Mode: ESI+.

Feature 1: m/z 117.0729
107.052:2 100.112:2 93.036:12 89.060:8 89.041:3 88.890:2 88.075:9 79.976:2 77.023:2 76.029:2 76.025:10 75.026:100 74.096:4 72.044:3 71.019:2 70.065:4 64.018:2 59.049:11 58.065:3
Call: Ion formula C6H13S+; adduct and structure open. This ion alone may not settle the call. Estimated probability 0.97. RT = 11.8 min.
Annotated peaks: m/z 75.026 C3H7S+ (C3H6 lost)

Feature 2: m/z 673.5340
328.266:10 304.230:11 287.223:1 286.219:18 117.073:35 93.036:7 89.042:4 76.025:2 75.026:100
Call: No annotation. RT = 11.4 min

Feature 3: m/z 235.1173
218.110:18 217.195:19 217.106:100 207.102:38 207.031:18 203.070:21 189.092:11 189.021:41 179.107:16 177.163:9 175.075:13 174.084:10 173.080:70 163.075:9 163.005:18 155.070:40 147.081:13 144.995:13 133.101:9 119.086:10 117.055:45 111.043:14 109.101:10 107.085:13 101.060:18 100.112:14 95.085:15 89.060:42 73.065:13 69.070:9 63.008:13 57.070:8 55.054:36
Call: C10H19O6+; most likely C10H18O6 as [M+H]+. No structure assigned. Estimated probability 0.93. RT = 10.9 min.
Annotated peaks: m/z 217.106 C10H17O5+ (H2O lost); m/z 173.080 C8H13O4+ (C2H6O2 lost); m/z 163.075 C10H11O2+ (H8O4 lost); m/z 155.070 C8H11O3+ (C2H8O3 lost); m/z 119.086 C9H11+; m/z 117.055 C5H9O3+; m/z 111.043 C6H7O2+; m/z 109.101 C8H13+; m/z 107.085 C8H11+; m/z 101.060 C5H9O2+; m/z 95.085 C7H11+; m/z 89.060 C4H9O2+; m/z 73.065 C4H9O+; m/z 69.070 C5H9+; m/z 63.008 CH3O3+; m/z 57.070 C4H9+; m/z 55.054 C4H7+
Ranked candidates for C10H18O6 [M+H]+: bis(2-hydroxyethyl) hexanedioate, O=C(CCCCC(=O)OCCO)OCCO (31%); bis(2-hydroxyethyl) 2,3-dimethylbutanedioate, CC(C(=O)OCCO)C(C)C(=O)OCCO (3%); something else (66%)

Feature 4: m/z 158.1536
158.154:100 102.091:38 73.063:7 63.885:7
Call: C9H20NO+; most likely C9H19NO as [M+H]+. No structure assigned. Estimated probability 0.90. RT = 13.5 min.
Annotated peaks: m/z 158.154 C9H20NO+ precursor; m/z 102.091 C5H12NO+ (C4H8 lost)

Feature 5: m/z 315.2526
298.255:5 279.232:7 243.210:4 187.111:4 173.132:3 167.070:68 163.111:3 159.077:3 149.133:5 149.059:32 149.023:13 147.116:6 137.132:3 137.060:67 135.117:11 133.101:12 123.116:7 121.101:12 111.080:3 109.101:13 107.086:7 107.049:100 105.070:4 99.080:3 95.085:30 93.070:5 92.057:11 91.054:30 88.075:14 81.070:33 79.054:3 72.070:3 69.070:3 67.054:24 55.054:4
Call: C18H35O4+; most likely C18H34O4 as [M+H]+. No structure assigned. Likely class: Fatty Acyls. Estimated probability 0.96. RT = 10.6 min.
Annotated peaks: m/z 279.232 C18H31O2+ (2 H2O lost); m/z 243.210 C18H27+ (H8O4 lost); m/z 149.133 C11H17+; m/z 147.116 C11H15+; m/z 137.060 C8H9O2+; m/z 135.117 C10H15+; m/z 133.101 C10H13+; m/z 123.116 C9H15+; m/z 121.101 C9H13+; m/z 109.101 C8H13+; m/z 107.086 C8H11+; m/z 107.049 C7H7O+; m/z 95.085 C7H11+; m/z 93.070 C7H9+; m/z 91.054 C7H7+; m/z 81.070 C6H9+; m/z 67.054 C5H7+; m/z 55.054 C4H7+

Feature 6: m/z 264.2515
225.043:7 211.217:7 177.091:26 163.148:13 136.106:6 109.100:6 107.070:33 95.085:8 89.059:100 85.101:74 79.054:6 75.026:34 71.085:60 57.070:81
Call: C14H34NO3+; most likely C14H30O3 as [M+NH4]+. No structure assigned. Likely class: Organooxygen compounds. Estimated probability 0.93. RT = 10.8 min.
Annotated peaks: m/z 109.100 C8H13+; m/z 107.070 C4H11O3+; m/z 95.085 C7H11+; m/z 85.101 C6H13+; m/z 79.054 C6H7+; m/z 71.085 C5H11+; m/z 57.070 C4H9+
Ranked candidates for C14H30O3 [M+NH4]+: 2-(2-decoxyethoxy)ethanol, CCCCCCCCCCOCCOCCO (13%); 2-[2-(7-methylnonoxy)ethoxy]ethanol, CCC(C)CCCCCCOCCOCCO (10%); 2-[2-(8-methylnonoxy)ethoxy]ethanol, CC(C)CCCCCCCOCCOCCO (5%); 2-[2-(3-methylnonoxy)ethoxy]ethanol, CCCCCCC(C)CCOCCOCCO (3%); CC(C)CCCC(C)CCOCCOCCO (in silico) (3%); something else (66%)

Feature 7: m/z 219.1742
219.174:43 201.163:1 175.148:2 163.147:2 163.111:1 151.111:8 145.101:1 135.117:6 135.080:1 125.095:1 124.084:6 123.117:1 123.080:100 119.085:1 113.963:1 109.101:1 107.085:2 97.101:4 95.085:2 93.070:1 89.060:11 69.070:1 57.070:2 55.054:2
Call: Ion formula C15H23O+; adduct and structure open. Estimated probability 0.99. RT = 10.9 min.
Annotated peaks: m/z 219.174 C15H23O+ precursor; m/z 151.111 C10H15O+ (C5H8 lost); m/z 135.117 C10H15+ (C5H8O lost); m/z 123.080 C8H11O+ (C7H12 lost); m/z 97.101 C7H13+

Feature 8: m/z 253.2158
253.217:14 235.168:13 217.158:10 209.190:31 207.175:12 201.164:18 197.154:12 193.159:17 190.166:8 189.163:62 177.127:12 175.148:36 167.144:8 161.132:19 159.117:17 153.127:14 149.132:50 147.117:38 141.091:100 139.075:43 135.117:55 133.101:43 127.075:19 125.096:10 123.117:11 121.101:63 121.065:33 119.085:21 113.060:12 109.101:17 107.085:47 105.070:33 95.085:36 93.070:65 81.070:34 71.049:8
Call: Ion formula C16H29O2+; adduct and structure open. Estimated probability 0.96. RT = 10.5 min.
Annotated peaks: m/z 253.217 C16H29O2+ precursor; m/z 209.190 C14H25O+ (C2H4O lost); m/z 207.175 C14H23O+ (C2H6O lost); m/z 201.164 C15H21+ (CH8O2 lost); m/z 197.154 C12H21O2+ (C4H8 lost); m/z 193.159 C13H21O+ (C3H8O lost); m/z 189.163 C14H21+ (C2H8O2 lost); m/z 175.148 C13H19+ (C3H10O2 lost); m/z 167.144 C11H19O+ (C5H10O lost); m/z 153.127 C10H17O+; m/z 149.132 C11H17+; m/z 141.091 C8H13O2+; m/z 139.075 C8H11O2+; m/z 135.117 C10H15+; m/z 133.101 C10H13+; m/z 127.075 C7H11O2+; m/z 125.096 C8H13O+; m/z 123.117 C9H15+; m/z 121.101 C9H13+; m/z 121.065 C8H9O+; m/z 119.085 C9H11+; m/z 113.060 C6H9O2+; m/z 109.101 C8H13+; m/z 107.085 C8H11+; m/z 105.070 C8H9+; m/z 95.085 C7H11+; m/z 93.070 C7H9+; m/z 81.070 C6H9+; m/z 71.049 C4H7O+

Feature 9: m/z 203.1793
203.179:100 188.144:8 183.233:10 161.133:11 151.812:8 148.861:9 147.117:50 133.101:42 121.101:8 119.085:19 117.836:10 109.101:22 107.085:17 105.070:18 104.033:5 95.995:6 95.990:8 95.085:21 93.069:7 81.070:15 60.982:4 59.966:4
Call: Ion formula C15H23+; adduct and structure open. Estimated probability 1.00. RT = 10.7 min.
Annotated peaks: m/z 203.179 C15H23+ precursor; m/z 161.133 C12H17+ (C3H6 lost); m/z 147.117 C11H15+ (C4H8 lost); m/z 133.101 C10H13+ (C5H10 lost); m/z 121.101 C9H13+ (C6H10 lost); m/z 119.085 C9H11+ (C6H12 lost); m/z 109.101 C8H13+ (C7H10 lost); m/z 107.085 C8H11+ (C7H12 lost); m/z 105.070 C8H9+ (C7H14 lost); m/z 95.085 C7H11+; m/z 93.069 C7H9+; m/z 81.070 C6H9+

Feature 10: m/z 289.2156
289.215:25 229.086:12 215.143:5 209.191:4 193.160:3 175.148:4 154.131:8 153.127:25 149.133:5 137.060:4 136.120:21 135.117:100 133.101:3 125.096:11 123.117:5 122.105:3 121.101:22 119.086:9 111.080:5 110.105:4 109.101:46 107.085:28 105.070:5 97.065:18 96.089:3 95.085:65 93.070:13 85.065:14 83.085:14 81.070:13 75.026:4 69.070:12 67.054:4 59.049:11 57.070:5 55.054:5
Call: Ion formula C19H29O2+; adduct and structure open. Estimated probability 1.00. RT = 10.6 min.
Annotated peaks: m/z 289.215 C19H29O2+ precursor; m/z 215.143 C15H19O+ (C4H10O lost); m/z 209.191 C14H25O+ (C5H4O lost); m/z 153.127 C10H17O+; m/z 149.133 C11H17+; m/z 137.060 C8H9O2+; m/z 135.117 C10H15+; m/z 125.096 C8H13O+; m/z 123.117 C9H15+; m/z 121.101 C9H13+; m/z 119.086 C9H11+; m/z 111.080 C7H11O+; m/z 109.101 C8H13+; m/z 107.085 C8H11+; m/z 105.070 C8H9+; m/z 97.065 C6H9O+; m/z 95.085 C7H11+; m/z 93.070 C7H9+; m/z 85.065 C5H9O+; m/z 83.085 C6H11+; m/z 81.070 C6H9+; m/z 69.070 C5H9+; m/z 59.049 C3H7O+; m/z 57.070 C4H9+; m/z 55.054 C4H7+

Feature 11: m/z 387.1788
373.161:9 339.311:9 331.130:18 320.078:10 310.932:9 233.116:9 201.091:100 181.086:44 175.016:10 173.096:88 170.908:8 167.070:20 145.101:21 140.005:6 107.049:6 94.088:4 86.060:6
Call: Best ion formula, uncertain: C22H27O6+. Estimated probability 0.76. RT = 10.4 min.
Annotated peaks: m/z 233.116 C14H17O3+; m/z 201.091 C13H13O2+; m/z 181.086 C10H13O3+; m/z 173.096 C12H13O+; m/z 167.070 C9H11O3+; m/z 145.101 C11H13+; m/z 107.049 C7H7O+

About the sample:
Listed for the study as a whole: Aspergillaceae sp., Meruliaceae sp.
Mass spectrometer: Q Exactive Plus
Study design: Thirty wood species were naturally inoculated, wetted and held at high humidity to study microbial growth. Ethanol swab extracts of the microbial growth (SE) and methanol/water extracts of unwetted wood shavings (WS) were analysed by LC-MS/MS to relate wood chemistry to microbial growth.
Extract: 50/50 methanol/water
Material: unwetted wood shavings
Study: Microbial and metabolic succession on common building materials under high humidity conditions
